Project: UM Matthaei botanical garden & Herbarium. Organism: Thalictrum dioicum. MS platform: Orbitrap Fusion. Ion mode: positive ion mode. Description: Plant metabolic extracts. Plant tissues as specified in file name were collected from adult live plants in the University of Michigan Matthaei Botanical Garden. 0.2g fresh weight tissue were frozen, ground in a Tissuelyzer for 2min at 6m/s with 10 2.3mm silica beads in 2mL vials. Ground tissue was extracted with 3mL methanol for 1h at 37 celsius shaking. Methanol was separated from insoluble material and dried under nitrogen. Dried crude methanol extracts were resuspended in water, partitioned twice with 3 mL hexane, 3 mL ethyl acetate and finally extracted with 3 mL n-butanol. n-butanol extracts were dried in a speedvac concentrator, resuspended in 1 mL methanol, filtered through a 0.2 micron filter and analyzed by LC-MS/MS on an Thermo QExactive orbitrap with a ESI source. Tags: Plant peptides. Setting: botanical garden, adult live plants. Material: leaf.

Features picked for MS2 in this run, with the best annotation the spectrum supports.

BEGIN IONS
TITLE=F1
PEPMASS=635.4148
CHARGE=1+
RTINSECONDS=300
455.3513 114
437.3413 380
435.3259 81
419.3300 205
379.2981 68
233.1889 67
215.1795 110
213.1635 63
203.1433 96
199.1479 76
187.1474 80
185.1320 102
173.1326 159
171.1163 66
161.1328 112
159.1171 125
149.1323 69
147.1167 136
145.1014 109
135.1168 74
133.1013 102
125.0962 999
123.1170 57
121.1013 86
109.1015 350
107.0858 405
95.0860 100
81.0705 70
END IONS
Composition C36H59O9+; not identified further. (p = 1.00).
Annotated peaks: 81.0705 C6H9+; 95.0860 C7H11+; 107.0858 C8H11+; 109.1015 C8H13+; 123.1170 C9H15+; 125.0962 C8H13O+; 149.1323 C11H17+; 171.1163 C13H15+; 185.1320 C14H17+; 199.1479 C15H19+; 203.1433 C14H19O+; 213.1635 C16H21+; 215.1795 C16H23+; 437.3413 C30H45O2+; 455.3513 C30H47O3+

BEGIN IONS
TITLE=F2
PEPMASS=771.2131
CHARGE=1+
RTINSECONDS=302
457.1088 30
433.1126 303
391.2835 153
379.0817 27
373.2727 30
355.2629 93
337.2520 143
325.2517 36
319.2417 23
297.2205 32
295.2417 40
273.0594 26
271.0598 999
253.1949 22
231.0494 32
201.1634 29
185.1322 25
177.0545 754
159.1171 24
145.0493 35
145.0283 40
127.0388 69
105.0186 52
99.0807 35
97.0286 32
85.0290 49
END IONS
Composition C37H39O18+; not identified further. (p = 0.98).
Annotated peaks: 85.0290 C4H5O2+; 105.0186 C3H5O4+; 145.0283 C9H5O2+; 177.0545 C10H9O3+; 271.0598 C15H11O5+; 433.1126 C21H21O10+

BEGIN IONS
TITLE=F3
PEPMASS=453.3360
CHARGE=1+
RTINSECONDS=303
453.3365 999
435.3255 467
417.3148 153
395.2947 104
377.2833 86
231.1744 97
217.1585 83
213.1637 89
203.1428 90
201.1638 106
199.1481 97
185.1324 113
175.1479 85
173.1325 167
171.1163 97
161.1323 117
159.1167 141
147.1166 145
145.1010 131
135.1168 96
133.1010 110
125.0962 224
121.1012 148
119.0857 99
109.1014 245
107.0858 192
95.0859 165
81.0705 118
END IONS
Composition C30H45O3+; not identified further. (p = 1.00).
Annotated peaks: 81.0705 C6H9+; 95.0859 C7H11+; 107.0858 C8H11+; 109.1014 C8H13+; 119.0857 C9H11+; 125.0962 C8H13O+; 171.1163 C13H15+; 185.1324 C14H17+; 199.1481 C15H19+; 203.1428 C14H19O+; 213.1637 C16H21+; 217.1585 C15H21O+; 231.1744 C16H23O+; 377.2833 C27H37O+ (C3H8O2 lost); 395.2947 C27H39O2+ (C3H6O lost); 417.3148 C30H41O+ (2 H2O lost); 435.3255 C30H43O2+ (H2O lost); 453.3365 precursor

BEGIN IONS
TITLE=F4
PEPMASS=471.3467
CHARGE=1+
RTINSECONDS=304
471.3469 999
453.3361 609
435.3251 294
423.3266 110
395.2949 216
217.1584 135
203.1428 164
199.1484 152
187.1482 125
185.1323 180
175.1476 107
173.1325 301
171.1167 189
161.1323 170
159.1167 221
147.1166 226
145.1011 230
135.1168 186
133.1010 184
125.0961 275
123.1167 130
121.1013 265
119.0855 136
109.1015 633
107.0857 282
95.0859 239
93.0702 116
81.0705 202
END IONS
Composition C30H47O4+; not identified further. (p = 1.00).
Annotated peaks: 81.0705 C6H9+; 93.0702 C7H9+; 95.0859 C7H11+; 107.0857 C8H11+; 109.1015 C8H13+; 119.0855 C9H11+; 123.1167 C9H15+; 125.0961 C8H13O+; 171.1167 C13H15+; 185.1323 C14H17+; 199.1484 C15H19+; 203.1428 C14H19O+; 217.1584 C15H21O+; 395.2949 C27H39O2+ (C3H8O2 lost); 423.3266 C29H43O2+ (CH4O2 lost); 435.3251 C30H43O2+ (2 H2O lost); 453.3361 C30H45O3+ (H2O lost); 471.3469 precursor

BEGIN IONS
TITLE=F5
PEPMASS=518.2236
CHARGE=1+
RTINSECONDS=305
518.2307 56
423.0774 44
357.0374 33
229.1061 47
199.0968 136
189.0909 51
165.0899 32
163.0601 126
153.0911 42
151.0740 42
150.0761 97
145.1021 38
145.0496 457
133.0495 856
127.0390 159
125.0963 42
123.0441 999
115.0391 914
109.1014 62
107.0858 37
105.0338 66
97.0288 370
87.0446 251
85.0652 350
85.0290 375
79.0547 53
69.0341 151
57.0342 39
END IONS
Likely formula C23H32O12 ([M+NH4]+, ion C23H36NO12+). (p = 0.97).
Annotated peaks: 69.0341 C4H5O+; 79.0547 C6H7+; 85.0290 C4H5O2+; 85.0652 C5H9O+; 87.0446 C4H7O2+; 97.0288 C5H5O2+; 105.0338 C7H5O+; 109.1014 C8H13+; 115.0391 C5H7O3+; 123.0441 C7H7O2+; 125.0963 C8H13O+; 133.0495 C5H9O4+; 150.0761 C5H12NO4+; 153.0911 C9H13O2+; 163.0601 C6H11O5+; 189.0909 C12H13O2+; 199.0968 C10H15O4+

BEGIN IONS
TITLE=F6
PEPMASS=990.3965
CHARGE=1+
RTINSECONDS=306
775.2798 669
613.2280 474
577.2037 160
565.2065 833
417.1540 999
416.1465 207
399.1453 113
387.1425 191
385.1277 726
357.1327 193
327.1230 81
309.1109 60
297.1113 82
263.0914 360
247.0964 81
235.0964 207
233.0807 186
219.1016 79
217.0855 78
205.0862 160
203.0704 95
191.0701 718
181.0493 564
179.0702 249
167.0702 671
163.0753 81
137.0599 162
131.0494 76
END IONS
Likely formula C48H60O21 ([M+NH4]+, ion C48H64NO21+). Class: Lignan glycosides. (p = 0.95).
Annotated peaks: 131.0494 C9H7O+; 137.0599 C8H9O2+; 163.0753 C10H11O2+; 167.0702 C9H11O3+; 179.0702 C10H11O3+; 181.0493 C9H9O4+; 191.0701 C11H11O3+; 203.0704 C12H11O3+; 205.0862 C12H13O3+; 217.0855 C13H13O3+; 219.1016 C13H15O3+; 233.0807 C13H13O4+; 235.0964 C13H15O4+; 247.0964 C14H15O4+; 263.0914 C14H15O5+; 297.1113 C18H17O4+; 327.1230 C19H19O5+; 357.1327 C20H21O6+; 385.1277 C21H21O7+; 387.1425 C21H23O7+; 399.1453 C22H23O7+; 416.1465 C22H24O8+•; 417.1540 C22H25O8+; 565.2065 C31H33O10+; 613.2280 C32H37O12+; 775.2798 C38H47O17+

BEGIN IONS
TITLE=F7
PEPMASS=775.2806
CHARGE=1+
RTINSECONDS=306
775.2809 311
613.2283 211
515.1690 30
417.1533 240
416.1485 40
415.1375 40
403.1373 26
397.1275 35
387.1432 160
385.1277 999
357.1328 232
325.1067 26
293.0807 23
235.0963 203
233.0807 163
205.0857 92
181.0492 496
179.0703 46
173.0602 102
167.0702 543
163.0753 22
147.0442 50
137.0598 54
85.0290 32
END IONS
Composition C38H47O17+; not identified further. (p = 0.97).
Annotated peaks: 137.0598 C8H9O2+; 147.0442 C9H7O2+; 167.0702 C9H11O3+; 173.0602 C11H9O2+; 179.0703 C10H11O3+; 181.0492 C9H9O4+; 205.0857 C12H13O3+; 233.0807 C13H13O4+; 235.0963 C13H15O4+; 357.1328 C20H21O6+; 385.1277 C21H21O7+; 387.1432 C21H23O7+; 417.1533 C22H25O8+; 613.2283 C32H37O12+; 775.2809 precursor

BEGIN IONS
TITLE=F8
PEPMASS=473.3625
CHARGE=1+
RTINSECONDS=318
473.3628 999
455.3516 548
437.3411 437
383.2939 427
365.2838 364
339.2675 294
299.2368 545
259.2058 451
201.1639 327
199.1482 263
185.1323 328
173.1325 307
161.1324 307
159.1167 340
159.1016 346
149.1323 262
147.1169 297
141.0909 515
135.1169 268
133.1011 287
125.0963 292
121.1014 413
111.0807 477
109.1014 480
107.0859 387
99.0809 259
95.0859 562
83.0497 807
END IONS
Composition C30H49O4+; not identified further. (p = 1.00).
Annotated peaks: 83.0497 C5H7O+; 95.0859 C7H11+; 99.0809 C6H11O+; 107.0859 C8H11+; 109.1014 C8H13+; 111.0807 C7H11O+; 125.0963 C8H13O+; 141.0909 C8H13O2+; 149.1323 C11H17+; 159.1016 C8H15O3+; 185.1323 C14H17+; 199.1482 C15H19+; 259.2058 C18H27O+; 299.2368 C21H31O+; 339.2675 C24H35O+; 383.2939 C26H39O2+ (C4H10O2 lost); 437.3411 C30H45O2+ (2 H2O lost); 455.3516 C30H47O3+ (H2O lost); 473.3628 precursor

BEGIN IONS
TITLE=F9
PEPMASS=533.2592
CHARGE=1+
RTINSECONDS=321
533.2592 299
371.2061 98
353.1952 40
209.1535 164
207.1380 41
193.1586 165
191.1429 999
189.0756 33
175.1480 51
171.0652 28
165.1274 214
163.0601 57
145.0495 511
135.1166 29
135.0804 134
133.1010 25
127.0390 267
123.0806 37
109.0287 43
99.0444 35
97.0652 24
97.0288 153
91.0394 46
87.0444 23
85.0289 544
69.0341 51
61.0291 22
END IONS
Composition C25H41O12+; not identified further. (p = 0.98).
Annotated peaks: 69.0341 C4H5O+; 85.0289 C4H5O2+; 91.0394 C3H7O3+; 97.0288 C5H5O2+; 109.0287 C6H5O2+; 135.0804 C9H11O+; 163.0601 C6H11O5+; 165.1274 C11H17O+; 191.1429 C13H19O+; 193.1586 C13H21O+; 207.1380 C13H19O2+; 209.1535 C13H21O2+; 371.2061 C19H31O7+; 533.2592 precursor

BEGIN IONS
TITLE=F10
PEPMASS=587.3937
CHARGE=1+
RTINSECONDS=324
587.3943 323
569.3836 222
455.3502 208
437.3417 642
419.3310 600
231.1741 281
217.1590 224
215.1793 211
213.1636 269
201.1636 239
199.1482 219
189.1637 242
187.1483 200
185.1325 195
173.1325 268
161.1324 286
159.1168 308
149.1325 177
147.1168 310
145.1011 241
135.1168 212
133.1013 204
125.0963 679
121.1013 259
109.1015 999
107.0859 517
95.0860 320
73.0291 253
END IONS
Composition C35H55O7+; not identified further. (p = 1.00).
Annotated peaks: 73.0291 C3H5O2+; 95.0860 C7H11+; 107.0859 C8H11+; 109.1015 C8H13+; 125.0963 C8H13O+; 149.1325 C11H17+; 185.1325 C14H17+; 189.1637 C14H21+; 199.1482 C15H19+; 213.1636 C16H21+; 215.1793 C16H23+; 217.1590 C15H21O+; 231.1741 C16H23O+; 419.3310 C30H43O+; 437.3417 C30H45O2+; 569.3836 C35H53O6+ (H2O lost); 587.3943 precursor

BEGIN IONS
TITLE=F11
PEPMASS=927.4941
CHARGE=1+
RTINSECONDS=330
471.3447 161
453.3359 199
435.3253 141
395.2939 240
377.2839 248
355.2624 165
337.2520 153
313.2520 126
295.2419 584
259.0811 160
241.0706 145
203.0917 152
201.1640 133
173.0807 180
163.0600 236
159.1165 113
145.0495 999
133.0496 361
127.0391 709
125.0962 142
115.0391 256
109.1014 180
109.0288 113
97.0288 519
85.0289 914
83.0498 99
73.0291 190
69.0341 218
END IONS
Composition C47H75O18+; not identified further. (p = 0.96).
Annotated peaks: 69.0341 C4H5O+; 73.0291 C3H5O2+; 83.0498 C5H7O+; 85.0289 C4H5O2+; 97.0288 C5H5O2+; 109.0288 C6H5O2+; 109.1014 C8H13+; 115.0391 C5H7O3+; 125.0962 C8H13O+; 133.0496 C5H9O4+; 163.0600 C6H11O5+; 173.0807 C8H13O4+; 203.0917 C9H15O5+; 241.0706 C11H13O6+; 259.0811 C11H15O7+; 295.2419 C22H31+; 313.2520 C22H33O+; 337.2520 C24H33O+; 355.2624 C24H35O2+; 377.2839 C27H37O+; 395.2939 C27H39O2+; 435.3253 C30H43O2+; 453.3359 C30H45O3+

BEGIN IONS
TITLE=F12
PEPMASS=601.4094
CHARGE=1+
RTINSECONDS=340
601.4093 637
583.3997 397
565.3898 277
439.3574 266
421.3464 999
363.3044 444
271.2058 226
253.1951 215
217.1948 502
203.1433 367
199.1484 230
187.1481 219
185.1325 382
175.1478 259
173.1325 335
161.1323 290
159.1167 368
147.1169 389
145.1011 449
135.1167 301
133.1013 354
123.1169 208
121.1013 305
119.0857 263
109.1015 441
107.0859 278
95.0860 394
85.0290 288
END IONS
Composition C36H57O7+; not identified further. (p = 1.00).
Annotated peaks: 85.0290 C4H5O2+; 95.0860 C7H11+; 107.0859 C8H11+; 109.1015 C8H13+; 119.0857 C9H11+; 123.1169 C9H15+; 185.1325 C14H17+; 199.1484 C15H19+; 203.1433 C14H19O+; 217.1948 C16H25+; 253.1951 C19H25+; 271.2058 C19H27O+; 363.3044 C27H39+; 421.3464 C30H45O+; 439.3574 C30H47O2+; 565.3898 C36H53O5+ (2 H2O lost); 583.3997 C36H55O6+ (H2O lost); 601.4093 precursor

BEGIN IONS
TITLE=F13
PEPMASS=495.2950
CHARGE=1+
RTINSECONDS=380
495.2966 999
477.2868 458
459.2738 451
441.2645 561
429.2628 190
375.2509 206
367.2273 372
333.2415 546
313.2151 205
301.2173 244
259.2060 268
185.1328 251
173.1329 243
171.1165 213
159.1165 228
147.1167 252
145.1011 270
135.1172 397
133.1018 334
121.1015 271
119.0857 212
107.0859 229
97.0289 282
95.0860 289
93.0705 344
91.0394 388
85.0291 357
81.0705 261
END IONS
Tentative composition C27H43O8+. (p = 0.81).
Annotated peaks: 81.0705 C6H9+; 85.0291 C4H5O2+; 91.0394 C3H7O3+; 93.0705 C7H9+; 95.0860 C7H11+; 97.0289 C5H5O2+; 107.0859 C8H11+; 119.0857 C9H11+; 171.1165 C13H15+; 185.1328 C14H17+; 259.2060 C18H27O+; 301.2173 C20H29O2+; 313.2151 C21H29O2+; 333.2415 C21H33O3+; 367.2273 C24H31O3+; 429.2628 C26H37O5+ (CH6O3 lost); 441.2645 C27H37O5+ (3 H2O lost); 459.2738 C27H39O6+ (2 H2O lost); 477.2868 C27H41O7+ (H2O lost); 495.2966 precursor

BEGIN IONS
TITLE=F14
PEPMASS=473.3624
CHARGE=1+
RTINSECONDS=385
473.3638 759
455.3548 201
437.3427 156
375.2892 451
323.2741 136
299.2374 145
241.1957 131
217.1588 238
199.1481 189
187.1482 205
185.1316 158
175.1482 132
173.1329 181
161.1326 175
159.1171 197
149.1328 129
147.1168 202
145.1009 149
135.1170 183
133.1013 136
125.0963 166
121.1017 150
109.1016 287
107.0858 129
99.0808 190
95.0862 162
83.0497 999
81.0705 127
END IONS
Composition C30H49O4+; not identified further. (p = 1.00).
Annotated peaks: 81.0705 C6H9+; 83.0497 C5H7O+; 95.0862 C7H11+; 99.0808 C6H11O+; 107.0858 C8H11+; 109.1016 C8H13+; 125.0963 C8H13O+; 149.1328 C11H17+; 185.1316 C14H17+; 199.1481 C15H19+; 217.1588 C15H21O+; 241.1957 C18H25+; 299.2374 C21H31O+; 323.2741 C24H35+; 375.2892 C24H39O3+ (C6H10O lost); 437.3427 C30H45O2+ (2 H2O lost); 473.3638 precursor

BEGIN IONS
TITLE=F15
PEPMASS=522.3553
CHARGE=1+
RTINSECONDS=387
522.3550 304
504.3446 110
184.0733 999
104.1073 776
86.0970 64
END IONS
Lipid: LPC 18:1 (C26H52NO7P, [M+H]+). The chain is known only by its carbons and double bonds.
Annotated peaks: 86.0970 C5H12N+; 104.1073 C5H14NO+; 184.0733 C5H15NO4P+; 504.3446 C26H51NO6P+ (H2O lost); 522.3550 precursor

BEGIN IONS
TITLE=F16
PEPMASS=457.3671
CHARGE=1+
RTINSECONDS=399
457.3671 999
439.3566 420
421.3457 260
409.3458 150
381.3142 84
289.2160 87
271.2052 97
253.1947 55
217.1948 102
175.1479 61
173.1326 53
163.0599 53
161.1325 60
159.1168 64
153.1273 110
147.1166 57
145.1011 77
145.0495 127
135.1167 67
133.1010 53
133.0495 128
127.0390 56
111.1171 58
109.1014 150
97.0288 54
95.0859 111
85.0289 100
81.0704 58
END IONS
Formula only (level 4): ion C30H49O3+; adduct uncertain.
Annotated peaks: 81.0704 C6H9+; 85.0289 C4H5O2+; 95.0859 C7H11+; 97.0288 C5H5O2+; 109.1014 C8H13+; 111.1171 C8H15+; 153.1273 C10H17O+; 217.1948 C16H25+; 253.1947 C19H25+; 271.2052 C19H27O+; 289.2160 C19H29O2+; 381.3142 C27H41O+ (C3H8O2 lost); 409.3458 C29H45O+ (CH4O2 lost); 421.3457 C30H45O+ (2 H2O lost); 439.3566 C30H47O2+ (H2O lost); 457.3671 precursor

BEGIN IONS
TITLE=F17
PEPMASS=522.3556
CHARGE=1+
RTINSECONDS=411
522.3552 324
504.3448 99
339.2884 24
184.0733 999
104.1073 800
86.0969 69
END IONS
lysophosphatidylcholine; LPC 18:1; C26H52NO7P; [M+H]+.
Annotated peaks: 86.0969 C5H12N+; 104.1073 C5H14NO+; 184.0733 C5H15NO4P+; 504.3448 C26H51NO6P+ (H2O lost); 522.3552 precursor

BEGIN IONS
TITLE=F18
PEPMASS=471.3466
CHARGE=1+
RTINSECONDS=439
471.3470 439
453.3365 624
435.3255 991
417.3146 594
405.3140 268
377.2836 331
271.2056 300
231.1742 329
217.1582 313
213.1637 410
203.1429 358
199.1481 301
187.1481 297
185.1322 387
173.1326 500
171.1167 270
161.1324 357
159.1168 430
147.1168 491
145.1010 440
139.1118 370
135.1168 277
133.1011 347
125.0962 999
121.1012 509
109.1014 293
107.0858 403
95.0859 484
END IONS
Composition C30H47O4+; not identified further. (p = 1.00).
Annotated peaks: 95.0859 C7H11+; 107.0858 C8H11+; 109.1014 C8H13+; 125.0962 C8H13O+; 139.1118 C9H15O+; 171.1167 C13H15+; 185.1322 C14H17+; 199.1481 C15H19+; 203.1429 C14H19O+; 213.1637 C16H21+; 217.1582 C15H21O+; 231.1742 C16H23O+; 271.2056 C19H27O+; 377.2836 C27H37O+ (C3H10O3 lost); 405.3140 C29H41O+ (CH6O3 lost); 417.3146 C30H41O+ (3 H2O lost); 435.3255 C30H43O2+ (2 H2O lost); 453.3365 C30H45O3+ (H2O lost); 471.3470 precursor

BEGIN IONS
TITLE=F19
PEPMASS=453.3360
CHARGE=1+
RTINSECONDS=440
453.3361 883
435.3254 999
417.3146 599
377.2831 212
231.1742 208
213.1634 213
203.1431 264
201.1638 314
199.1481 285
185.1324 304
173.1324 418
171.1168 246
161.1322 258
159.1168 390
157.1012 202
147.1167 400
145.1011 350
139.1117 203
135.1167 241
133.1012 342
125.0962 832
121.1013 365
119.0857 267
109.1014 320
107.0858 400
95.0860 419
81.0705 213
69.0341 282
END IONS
Composition C30H45O3+; not identified further. (p = 0.99) Co-elutes with F18, which gives this ion as a fragment: possibly formed in the source.
Annotated peaks: 69.0341 C4H5O+; 81.0705 C6H9+; 95.0860 C7H11+; 107.0858 C8H11+; 109.1014 C8H13+; 119.0857 C9H11+; 125.0962 C8H13O+; 139.1117 C9H15O+; 157.1012 C12H13+; 171.1168 C13H15+; 185.1324 C14H17+; 199.1481 C15H19+; 203.1431 C14H19O+; 213.1634 C16H21+; 231.1742 C16H23O+; 377.2831 C27H37O+ (C3H8O2 lost); 417.3146 C30H41O+ (2 H2O lost); 435.3254 C30H43O2+ (H2O lost); 453.3361 precursor

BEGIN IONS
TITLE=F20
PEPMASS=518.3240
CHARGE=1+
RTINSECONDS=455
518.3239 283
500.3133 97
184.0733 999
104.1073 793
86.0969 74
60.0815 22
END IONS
Fragments are those of a lysophosphatidylcholine. Mass fits LPC 18:3, C26H48NO7P, as [M+H]+.
Annotated peaks: 86.0969 C5H12N+; 104.1073 C5H14NO+; 184.0733 C5H15NO4P+; 500.3133 C26H47NO6P+ (H2O lost); 518.3239 precursor

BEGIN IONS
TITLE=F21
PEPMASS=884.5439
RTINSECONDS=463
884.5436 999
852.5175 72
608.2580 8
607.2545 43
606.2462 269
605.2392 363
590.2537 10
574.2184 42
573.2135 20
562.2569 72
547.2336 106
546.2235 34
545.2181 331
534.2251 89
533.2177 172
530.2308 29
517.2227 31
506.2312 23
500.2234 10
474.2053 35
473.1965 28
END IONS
Unassigned.

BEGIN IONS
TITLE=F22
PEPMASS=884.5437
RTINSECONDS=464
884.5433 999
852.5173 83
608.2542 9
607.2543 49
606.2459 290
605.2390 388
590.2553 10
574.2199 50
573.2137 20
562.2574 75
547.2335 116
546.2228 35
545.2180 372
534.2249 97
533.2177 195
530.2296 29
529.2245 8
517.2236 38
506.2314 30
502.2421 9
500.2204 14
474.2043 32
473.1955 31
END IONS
Not annotated.
